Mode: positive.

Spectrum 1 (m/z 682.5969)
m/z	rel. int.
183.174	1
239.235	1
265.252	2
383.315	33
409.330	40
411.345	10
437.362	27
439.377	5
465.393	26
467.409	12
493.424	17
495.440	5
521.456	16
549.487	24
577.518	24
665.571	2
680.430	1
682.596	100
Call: triacylglycerol; TG 38:1; C41H76O6; [M+NH4]+. Sum composition; the individual chains are not resolved. It comes off at 8.8 min.
Peak assignments: 383.315 = C23H43O4+ | 409.330 = C25H45O4+ | 411.345 = C25H47O4+ | 437.362 = C27H49O4+ | 439.377 = C27H51O4+ | 465.393 = C29H53O4+ | 467.409 = C29H55O4+ | 493.424 = C31H57O4+ | 495.440 = C31H59O4+ | 521.456 = C33H61O4+ | 549.487 = C35H65O4+ | 577.518 = C37H69O4+ | 665.571 = C41H77O6+ (NH3 lost) | 682.596 = C41H80NO6+ precursor

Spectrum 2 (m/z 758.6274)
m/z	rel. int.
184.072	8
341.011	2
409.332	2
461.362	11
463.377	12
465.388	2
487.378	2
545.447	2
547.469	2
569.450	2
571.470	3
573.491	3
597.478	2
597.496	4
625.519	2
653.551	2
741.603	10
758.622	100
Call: Level 4: C47H84NO6+. It comes off at 8.8 min.
Peak assignments: 184.072 = C9H12O4+• | 409.332 = C25H45O4+ | 461.362 = C29H49O4+ | 463.377 = C29H51O4+ | 487.378 = C31H51O4+ | 545.447 = C34H59NO4+• | 571.470 = C37H63O4+ | 573.491 = C37H65O4+ | 597.478 = C38H63NO4+• | 625.519 = C41H69O4+ | 653.551 = C43H73O4+ | 741.603 = C47H81O6+ (NH3 lost) | 758.622 = C47H84NO6+ precursor

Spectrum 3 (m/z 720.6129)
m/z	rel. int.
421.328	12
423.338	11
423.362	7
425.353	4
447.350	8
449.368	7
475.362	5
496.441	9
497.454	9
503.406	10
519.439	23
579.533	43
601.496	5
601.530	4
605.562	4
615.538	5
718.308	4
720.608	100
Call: triacylglycerol; TG 41:3; C44H78O6; [M+NH4]+. It comes off at 8.8 min.
Peak assignments: 497.454 = C31H61O4+ | 519.439 = C33H59O4+ | 579.533 = C37H71O4+ | 720.608 = C44H82NO6+ precursor

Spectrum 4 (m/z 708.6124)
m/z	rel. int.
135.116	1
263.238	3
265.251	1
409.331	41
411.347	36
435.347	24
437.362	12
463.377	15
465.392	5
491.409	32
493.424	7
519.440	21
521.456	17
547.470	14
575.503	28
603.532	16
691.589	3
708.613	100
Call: Lipid: TG 40:2 (C43H78O6, [M+NH4]+). Only the total of carbons and double bonds is known. It comes off at 8.9 min.
Peak assignments: 263.238 = C18H31O+ | 409.331 = C25H45O4+ | 411.347 = C25H47O4+ | 435.347 = C27H47O4+ | 437.362 = C27H49O4+ | 463.377 = C29H51O4+ | 465.392 = C29H53O4+ | 491.409 = C31H55O4+ | 493.424 = C31H57O4+ | 519.440 = C33H59O4+ | 521.456 = C33H61O4+ | 547.470 = C35H63O4+ | 575.503 = C37H67O4+ | 603.532 = C39H71O4+ | 691.589 = C43H79O6+ (NH3 lost) | 708.613 = C43H82NO6+ precursor

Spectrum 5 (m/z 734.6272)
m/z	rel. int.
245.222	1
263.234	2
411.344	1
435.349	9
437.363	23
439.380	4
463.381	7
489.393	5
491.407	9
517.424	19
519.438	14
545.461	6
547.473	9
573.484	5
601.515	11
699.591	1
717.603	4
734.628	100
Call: triacylglycerol; TG 42:3; C45H80O6; [M+NH4]+. Only the total of carbons and double bonds is known. It comes off at 8.9 min.
Peak assignments: 435.349 = C27H47O4+ | 437.363 = C27H49O4+ | 439.380 = C27H51O4+ | 489.393 = C31H53O4+ | 491.407 = C31H55O4+ | 517.424 = C33H57O4+ | 547.473 = C35H63O4+ | 699.591 = C45H79O5+ (H2O + NH3 lost) | 717.603 = C45H81O6+ (NH3 lost) | 734.628 = C45H84NO6+ precursor

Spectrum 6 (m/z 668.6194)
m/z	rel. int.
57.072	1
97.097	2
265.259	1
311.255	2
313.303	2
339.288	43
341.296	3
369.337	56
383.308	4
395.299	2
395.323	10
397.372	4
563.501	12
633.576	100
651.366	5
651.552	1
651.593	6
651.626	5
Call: diacylglycerol; DG 18:1_20:0; C41H78O5; [M+NH4]+. It comes off at 8.9 min.
Peak assignments: 339.288 = C21H39O3+ | 369.337 = C23H45O3+ | 651.593 = C41H79O5+ (NH3 lost)

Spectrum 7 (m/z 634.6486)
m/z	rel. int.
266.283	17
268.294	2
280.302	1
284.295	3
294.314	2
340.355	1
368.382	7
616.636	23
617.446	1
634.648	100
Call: The ion is C42H84NO2+. Estimated probability 1.00. It comes off at 8.9 min.
Structure candidates for C42H83NO2 [M+H]+, most likely first: N-[(E,2S,3R)-3-hydroxyoctadec-4-en-2-yl]tetracosanamide, CCCCCCCCCCCCCC=CC(O)C(C)NC(=O)CCCCCCCCCCCCCCCCCCCCCCC 0.30 | other 0.70
Peak assignments: 266.283 = C18H36N+ | 284.295 = C18H38NO+ | 616.636 = C42H82NO+ (H2O lost) | 634.648 = C42H84NO2+ precursor

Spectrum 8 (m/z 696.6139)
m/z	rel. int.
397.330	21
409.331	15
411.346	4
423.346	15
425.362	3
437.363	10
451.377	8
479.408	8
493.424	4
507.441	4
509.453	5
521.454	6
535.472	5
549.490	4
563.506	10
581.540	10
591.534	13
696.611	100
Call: The ion is C42H82NO6+. Estimated probability 0.93. It comes off at 9.0 min.
Peak assignments: 397.330 = C24H45O4+ | 409.331 = C25H45O4+ | 411.346 = C25H47O4+ | 423.346 = C26H47O4+ | 425.362 = C26H49O4+ | 437.363 = C27H49O4+ | 451.377 = C28H51O4+ | 479.408 = C30H55O4+ | 493.424 = C31H57O4+ | 507.441 = C32H59O4+ | 521.454 = C33H61O4+ | 535.472 = C34H63O4+ | 549.490 = C35H65O4+ | 591.534 = C38H71O4+ | 696.611 = C42H82NO6+ precursor

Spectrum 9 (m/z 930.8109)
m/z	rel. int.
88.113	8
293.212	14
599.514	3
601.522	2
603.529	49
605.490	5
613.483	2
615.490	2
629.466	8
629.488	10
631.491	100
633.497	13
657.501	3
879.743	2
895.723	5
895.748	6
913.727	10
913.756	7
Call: No confident match or formula. It comes off at 9.0 min.

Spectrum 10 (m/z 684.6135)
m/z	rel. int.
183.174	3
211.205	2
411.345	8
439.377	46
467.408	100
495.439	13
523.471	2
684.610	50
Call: Level 3: TG 38:0 | C41H78O6 | [M+NH4]+. It comes off at 9.1 min.
Peak assignments: 411.345 = C25H47O4+ | 439.377 = C27H51O4+ | 467.408 = C29H55O4+ | 495.439 = C31H59O4+ | 684.610 = C41H82NO6+ precursor

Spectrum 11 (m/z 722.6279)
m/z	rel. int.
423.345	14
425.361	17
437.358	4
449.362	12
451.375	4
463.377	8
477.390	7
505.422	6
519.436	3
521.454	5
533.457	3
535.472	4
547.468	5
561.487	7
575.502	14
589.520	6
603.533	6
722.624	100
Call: [M+NH4]+ of TG 41:2, C44H80O6 (rule-based lipid annotation). Sum composition; the individual chains are not resolved. It comes off at 9.1 min.
Peak assignments: 423.345 = C26H47O4+ | 425.361 = C26H49O4+ | 449.362 = C28H49O4+ | 463.377 = C29H51O4+ | 505.422 = C32H57O4+ | 521.454 = C33H61O4+ | 533.457 = C34H61O4+ | 535.472 = C34H63O4+ | 561.487 = C36H65O4+ | 575.502 = C37H67O4+ | 589.520 = C38H69O4+ | 603.533 = C39H71O4+ | 722.624 = C44H84NO6+ precursor

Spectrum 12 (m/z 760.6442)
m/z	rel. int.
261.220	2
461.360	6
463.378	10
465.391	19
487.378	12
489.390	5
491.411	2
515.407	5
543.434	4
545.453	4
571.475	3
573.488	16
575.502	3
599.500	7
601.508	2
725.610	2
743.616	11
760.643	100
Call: Lipid: TG 44:4 (C47H82O6, [M+NH4]+). Sum composition; the individual chains are not resolved. It comes off at 9.1 min.
Peak assignments: 261.220 = C18H29O+ | 463.378 = C29H51O4+ | 465.391 = C29H53O4+ | 487.378 = C31H51O4+ | 491.411 = C31H55O4+ | 515.407 = C33H55O4+ | 545.453 = C35H61O4+ | 571.475 = C37H63O4+ | 573.488 = C37H65O4+ | 575.502 = C37H67O4+ | 725.610 = C47H81O5+ (H2O + NH3 lost) | 743.616 = C47H83O6+ (NH3 lost) | 760.643 = C47H86NO6+ precursor

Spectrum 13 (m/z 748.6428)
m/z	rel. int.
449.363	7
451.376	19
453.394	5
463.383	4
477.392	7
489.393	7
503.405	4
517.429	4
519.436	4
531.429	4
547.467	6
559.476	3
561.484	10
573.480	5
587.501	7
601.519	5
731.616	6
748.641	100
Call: Level 3: TG 43:3 | C46H82O6 | [M+NH4]+. Only the total of carbons and double bonds is known. It comes off at 9.1 min.
Peak assignments: 449.363 = C28H49O4+ | 451.376 = C28H51O4+ | 453.394 = C28H53O4+ | 477.392 = C30H53O4+ | 489.393 = C31H53O4+ | 531.429 = C33H57NO4+• | 587.501 = C38H67O4+ | 601.519 = C39H69O4+ | 731.616 = C46H83O6+ (NH3 lost) | 748.641 = C46H86NO6+ precursor

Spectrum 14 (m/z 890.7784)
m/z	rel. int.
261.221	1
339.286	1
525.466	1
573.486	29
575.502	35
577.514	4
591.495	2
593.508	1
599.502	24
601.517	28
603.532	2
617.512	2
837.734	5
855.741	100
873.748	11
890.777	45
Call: Ion C55H104NO7+, likely [M+NH4]+ of C55H100O7; structure open. Likely class: Glycerolipids. Estimated probability 0.97. It comes off at 9.1 min.
Peak assignments: 573.486 = C37H65O4+ | 575.502 = C37H67O4+ | 601.517 = C39H69O4+ | 837.734 = C55H97O5+ (2 H2O + NH3 lost) | 855.741 = C55H99O6+ (H2O + NH3 lost) | 890.777 = C55H104NO7+ precursor

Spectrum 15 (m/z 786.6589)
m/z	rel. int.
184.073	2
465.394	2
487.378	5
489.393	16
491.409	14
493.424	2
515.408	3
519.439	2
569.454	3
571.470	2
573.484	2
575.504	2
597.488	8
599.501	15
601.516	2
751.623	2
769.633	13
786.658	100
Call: triacylglycerol; TG 46:5; C49H84O6; [M+NH4]+. Sum composition; the individual chains are not resolved. It comes off at 9.2 min.
Peak assignments: 465.394 = C29H53O4+ | 487.378 = C31H51O4+ | 489.393 = C31H53O4+ | 491.409 = C31H55O4+ | 493.424 = C31H57O4+ | 515.408 = C33H55O4+ | 519.439 = C33H59O4+ | 569.454 = C37H61O4+ | 571.470 = C37H63O4+ | 575.504 = C37H67O4+ | 597.488 = C39H65O4+ | 599.501 = C39H67O4+ | 601.516 = C39H69O4+ | 751.623 = C49H83O5+ (H2O + NH3 lost) | 769.633 = C49H85O6+ (NH3 lost) | 786.658 = C49H88NO6+ precursor

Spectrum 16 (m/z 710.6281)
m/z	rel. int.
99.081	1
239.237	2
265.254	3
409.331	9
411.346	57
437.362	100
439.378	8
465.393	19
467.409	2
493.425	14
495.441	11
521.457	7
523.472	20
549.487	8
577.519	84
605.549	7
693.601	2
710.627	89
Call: [M+NH4]+ of TG 40:1, C43H80O6 (rule-based lipid annotation). Only the total of carbons and double bonds is known. It comes off at 9.2 min.
Peak assignments: 409.331 = C25H45O4+ | 411.346 = C25H47O4+ | 437.362 = C27H49O4+ | 439.378 = C27H51O4+ | 465.393 = C29H53O4+ | 493.425 = C31H57O4+ | 495.441 = C31H59O4+ | 521.457 = C33H61O4+ | 523.472 = C33H63O4+ | 549.487 = C35H65O4+ | 577.519 = C37H69O4+ | 605.549 = C39H73O4+ | 710.627 = C43H84NO6+ precursor

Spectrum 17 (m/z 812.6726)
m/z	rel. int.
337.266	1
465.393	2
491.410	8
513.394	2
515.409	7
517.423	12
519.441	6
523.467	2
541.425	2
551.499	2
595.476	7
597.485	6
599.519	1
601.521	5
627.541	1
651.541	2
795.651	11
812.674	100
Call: triacylglycerol; TG 48:6; C51H86O6; [M+NH4]+. It comes off at 9.2 min.
Peak assignments: 465.393 = C29H53O4+ | 491.410 = C31H55O4+ | 513.394 = C33H53O4+ | 515.409 = C33H55O4+ | 517.423 = C33H57O4+ | 519.441 = C33H59O4+ | 541.425 = C35H57O4+ | 597.485 = C39H65O4+ | 601.521 = C39H69O4+ | 651.541 = C39H73NO6+• | 795.651 = C51H87O6+ (NH3 lost) | 812.674 = C51H90NO6+ precursor

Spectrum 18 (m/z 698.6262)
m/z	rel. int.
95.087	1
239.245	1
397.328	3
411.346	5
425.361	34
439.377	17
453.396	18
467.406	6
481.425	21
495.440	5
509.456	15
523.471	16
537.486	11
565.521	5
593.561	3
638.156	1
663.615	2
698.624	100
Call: triacylglycerol; TG 39:0; C42H80O6; [M+NH4]+. It comes off at 9.3 min.
Peak assignments: 411.346 = C25H47O4+ | 425.361 = C26H49O4+ | 439.377 = C27H51O4+ | 453.396 = C28H53O4+ | 481.425 = C30H57O4+ | 495.440 = C31H59O4+ | 509.456 = C32H61O4+ | 523.471 = C33H63O4+ | 537.486 = C34H65O4+ | 698.624 = C42H84NO6+ precursor

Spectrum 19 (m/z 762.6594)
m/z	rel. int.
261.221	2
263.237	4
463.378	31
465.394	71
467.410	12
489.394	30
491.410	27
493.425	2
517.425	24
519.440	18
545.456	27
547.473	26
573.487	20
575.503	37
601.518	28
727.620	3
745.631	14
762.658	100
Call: Level 3: TG 44:3 | C47H84O6 | [M+NH4]+. Sum composition; the individual chains are not resolved. It comes off at 9.3 min.
Peak assignments: 263.237 = C18H31O+ | 463.378 = C29H51O4+ | 465.394 = C29H53O4+ | 467.410 = C29H55O4+ | 489.394 = C31H53O4+ | 491.410 = C31H55O4+ | 517.425 = C33H57O4+ | 519.440 = C33H59O4+ | 545.456 = C35H61O4+ | 547.473 = C35H63O4+ | 573.487 = C37H65O4+ | 575.503 = C37H67O4+ | 601.518 = C39H69O4+ | 745.631 = C47H85O6+ (NH3 lost) | 762.658 = C47H88NO6+ precursor

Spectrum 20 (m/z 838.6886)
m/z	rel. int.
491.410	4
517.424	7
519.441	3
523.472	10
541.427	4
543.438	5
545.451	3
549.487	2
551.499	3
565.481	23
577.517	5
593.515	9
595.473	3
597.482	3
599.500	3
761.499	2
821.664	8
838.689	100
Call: Level 3: TG 50:7 | C53H88O6 | [M+NH4]+. Sum composition; the individual chains are not resolved. It comes off at 9.3 min.
Peak assignments: 491.410 = C31H55O4+ | 517.424 = C33H57O4+ | 519.441 = C33H59O4+ | 523.472 = C33H63O4+ | 541.427 = C35H57O4+ | 543.438 = C35H59O4+ | 549.487 = C35H65O4+ | 565.481 = C35H65O5+ | 577.517 = C37H69O4+ | 593.515 = C37H69O5+ | 595.473 = C39H63O4+ | 599.500 = C39H67O4+ | 821.664 = C53H89O6+ (NH3 lost) | 838.689 = C53H92NO6+ precursor

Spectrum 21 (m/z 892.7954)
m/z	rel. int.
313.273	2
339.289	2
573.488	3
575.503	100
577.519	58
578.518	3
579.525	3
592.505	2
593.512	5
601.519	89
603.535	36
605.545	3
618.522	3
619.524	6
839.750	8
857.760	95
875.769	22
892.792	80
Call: Ion C55H106NO7+, likely [M+NH4]+ of C55H102O7; structure open. Likely class: Glycerolipids. Estimated probability 0.99. It comes off at 9.3 min.
Peak assignments: 575.503 = C37H67O4+ | 577.519 = C37H69O4+ | 593.512 = C37H69O5+ | 603.535 = C39H71O4+ | 839.750 = C55H99O5+ (2 H2O + NH3 lost) | 857.760 = C55H101O6+ (H2O + NH3 lost) | 875.769 = C55H103O7+ (NH3 lost) | 892.792 = C55H106NO7+ precursor

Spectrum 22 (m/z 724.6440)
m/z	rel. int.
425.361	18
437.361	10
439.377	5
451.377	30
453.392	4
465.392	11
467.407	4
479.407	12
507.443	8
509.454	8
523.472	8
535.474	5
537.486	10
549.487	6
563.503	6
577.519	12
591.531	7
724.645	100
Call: triacylglycerol; TG 41:1; C44H82O6; [M+NH4]+. Only the total of carbons and double bonds is known. It comes off at 9.4 min.
Peak assignments: 425.361 = C26H49O4+ | 437.361 = C27H49O4+ | 439.377 = C27H51O4+ | 451.377 = C28H51O4+ | 453.392 = C28H53O4+ | 465.392 = C29H53O4+ | 467.407 = C29H55O4+ | 479.407 = C30H55O4+ | 507.443 = C32H59O4+ | 509.454 = C32H61O4+ | 523.472 = C33H63O4+ | 535.474 = C34H63O4+ | 537.486 = C34H65O4+ | 549.487 = C35H65O4+ | 563.503 = C36H67O4+ | 577.519 = C37H69O4+ | 724.645 = C44H86NO6+ precursor

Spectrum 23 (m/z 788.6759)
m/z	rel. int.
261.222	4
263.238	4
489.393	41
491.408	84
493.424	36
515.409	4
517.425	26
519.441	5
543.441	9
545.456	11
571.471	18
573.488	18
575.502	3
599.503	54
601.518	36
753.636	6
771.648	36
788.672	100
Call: triacylglycerol; TG 46:4; C49H86O6; [M+NH4]+. Only the total of carbons and double bonds is known. It comes off at 9.4 min.
Peak assignments: 261.222 = C18H29O+ | 263.238 = C18H31O+ | 489.393 = C31H53O4+ | 491.408 = C31H55O4+ | 493.424 = C31H57O4+ | 515.409 = C33H55O4+ | 517.425 = C33H57O4+ | 519.441 = C33H59O4+ | 543.441 = C35H59O4+ | 545.456 = C35H61O4+ | 571.471 = C37H63O4+ | 573.488 = C37H65O4+ | 599.503 = C39H67O4+ | 601.518 = C39H69O4+ | 753.636 = C49H85O5+ (H2O + NH3 lost) | 771.648 = C49H87O6+ (NH3 lost) | 788.672 = C49H90NO6+ precursor

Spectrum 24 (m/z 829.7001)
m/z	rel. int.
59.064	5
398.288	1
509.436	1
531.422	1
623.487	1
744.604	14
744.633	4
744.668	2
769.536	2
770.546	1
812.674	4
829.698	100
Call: The ion is C51H93N2O6+. Another ion of the same compound would help confirm this. Estimated probability 0.94. It comes off at 9.4 min.
Peak assignments: 509.436 = C35H57O2+ | 744.604 = C45H80N2O6+• | 744.633 = C50H82NO3+ (CH11NO3 lost) | 812.674 = C51H90NO6+ (NH3 lost) | 829.698 = C51H93N2O6+ precursor

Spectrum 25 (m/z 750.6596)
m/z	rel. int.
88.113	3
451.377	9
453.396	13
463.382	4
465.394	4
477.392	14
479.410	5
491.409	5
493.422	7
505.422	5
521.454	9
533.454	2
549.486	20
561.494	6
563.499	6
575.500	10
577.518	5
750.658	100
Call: The ion is C46H88NO6+. Likely class: Glycerolipids. Estimated probability 0.97. It comes off at 9.4 min.
Peak assignments: 451.377 = C28H51O4+ | 453.396 = C28H53O4+ | 465.394 = C29H53O4+ | 477.392 = C30H53O4+ | 479.410 = C30H55O4+ | 491.409 = C31H55O4+ | 521.454 = C33H61O4+ | 533.454 = C34H61O4+ | 549.486 = C35H65O4+ | 575.500 = C37H67O4+ | 577.518 = C37H69O4+ | 750.658 = C46H88NO6+ precursor

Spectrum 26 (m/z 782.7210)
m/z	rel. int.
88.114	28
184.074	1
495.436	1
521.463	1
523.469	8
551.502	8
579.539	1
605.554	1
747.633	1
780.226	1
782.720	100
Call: The ion is best explained as C48H96NO6+. It comes off at 9.5 min.
Peak assignments: 551.502 = C35H67O4+ | 782.720 = C48H96NO6+ precursor

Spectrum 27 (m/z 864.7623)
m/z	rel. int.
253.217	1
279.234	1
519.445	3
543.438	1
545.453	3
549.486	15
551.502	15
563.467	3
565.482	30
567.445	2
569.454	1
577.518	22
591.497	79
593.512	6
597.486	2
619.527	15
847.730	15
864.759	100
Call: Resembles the [M+NH4]+ spectrum of TG 49:1 (m/z 836.7702); the precursor differs by +CO. (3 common, 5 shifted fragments) So [M+NH4]+ of C53H98O7. Treat the relationship as a lead only. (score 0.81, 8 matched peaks). It comes off at 9.5 min.
Peak assignments: 549.486 = C35H65O4+ | 551.502 = C35H67O4+ | 563.467 = C35H63O5+ | 565.482 = C35H65O5+ | 577.518 = C37H69O4+ | 591.497 = C37H67O5+ | 593.512 = C37H69O5+ | 619.527 = C39H71O5+ | 864.759 = C53H102NO7+ precursor

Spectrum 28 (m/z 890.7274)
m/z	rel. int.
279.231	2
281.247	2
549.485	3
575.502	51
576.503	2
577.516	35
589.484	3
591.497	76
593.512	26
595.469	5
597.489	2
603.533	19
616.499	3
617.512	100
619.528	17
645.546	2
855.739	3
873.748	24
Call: Ion formula probably C57H96NO6+. It comes off at 9.5 min.
Peak assignments: 575.502 = C37H67O4+ | 577.516 = C37H69O4+ | 591.497 = C37H67O5+ | 593.512 = C37H69O5+ | 595.469 = C39H63O4+ | 603.533 = C39H71O4+ | 617.512 = C39H69O5+ | 619.528 = C39H71O5+

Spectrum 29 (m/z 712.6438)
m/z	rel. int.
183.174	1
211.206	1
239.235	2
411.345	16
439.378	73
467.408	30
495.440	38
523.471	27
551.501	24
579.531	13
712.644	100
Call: [M+NH4]+ of TG 40:0, C43H82O6 (rule-based lipid annotation). Sum composition; the individual chains are not resolved. It comes off at 9.5 min.
Peak assignments: 411.345 = C25H47O4+ | 439.378 = C27H51O4+ | 467.408 = C29H55O4+ | 495.440 = C31H59O4+ | 523.471 = C33H63O4+ | 551.501 = C35H67O4+ | 579.531 = C37H71O4+ | 712.644 = C43H86NO6+ precursor

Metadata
Study design: Study of how chronic exercise training and an acute exercise session affect metabolic risk factors and adipose tissue in overweight adults. Adipose tissue was sampled before and one hour after a 1 h exercise session. Pooled plasma, lipid standards and experiment pools serve as controls.
Run type: pooled QC
Method: QTOF positive mode
Data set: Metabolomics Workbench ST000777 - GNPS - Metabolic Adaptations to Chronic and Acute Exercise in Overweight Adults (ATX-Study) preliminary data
Keywords: Metabolomics Workbench, ST000777, MS analysis
